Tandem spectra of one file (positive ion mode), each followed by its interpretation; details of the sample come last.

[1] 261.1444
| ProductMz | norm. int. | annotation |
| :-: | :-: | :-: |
| 84.045 | 1.00 | C4H6NO+ |
| 85.048 | 0.04 |  |
| 86.097 | 0.60 | C5H12N+ |
| 102.055 | 0.26 | C4H8NO2+ |
| 110.072 | 0.04 |  |
| 129.066 | 0.04 |  |
| 132.102 | 0.61 | C6H14NO2+ |
| 133.106 | 0.04 |  |
| 136.075 | 0.07 |  |
| 165.011 | 0.03 |  |
| 180.066 | 0.03 |  |
| 197.128 | 0.32 | C10H17N2O2+ loss of CH2O2 + H2O |
| 243.134 | 0.06 | C11H19N2O4+ loss of H2O |
Annotation: Ion formula C11H21N2O5+; adduct and structure open. Likely class: Carboxylic acids and derivatives. (p = 1.00). Observed at 0.6 min.

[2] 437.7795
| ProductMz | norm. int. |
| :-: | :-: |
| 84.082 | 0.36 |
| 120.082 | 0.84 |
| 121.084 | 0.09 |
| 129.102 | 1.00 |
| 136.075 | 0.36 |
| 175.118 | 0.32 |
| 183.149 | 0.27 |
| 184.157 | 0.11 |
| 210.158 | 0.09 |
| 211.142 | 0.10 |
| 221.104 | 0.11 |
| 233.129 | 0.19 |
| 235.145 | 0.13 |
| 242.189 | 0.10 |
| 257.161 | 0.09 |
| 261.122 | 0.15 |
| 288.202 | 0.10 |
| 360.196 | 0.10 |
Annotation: Unassigned. Observed at 3.3 min.

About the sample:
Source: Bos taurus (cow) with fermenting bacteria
Mass spectrometer: maXis
Preparation in this study: Ethanol-water extraction (FoodOmics protocol); C18 reverse-phase UHPLC, Bruker maXis Impact HD, ESI positive, MS and MS/MS; sulfadimethoxine internal standard.
Brand: Kroger
Material: yogurt
Extract: ethanol-water (19:1)
Method: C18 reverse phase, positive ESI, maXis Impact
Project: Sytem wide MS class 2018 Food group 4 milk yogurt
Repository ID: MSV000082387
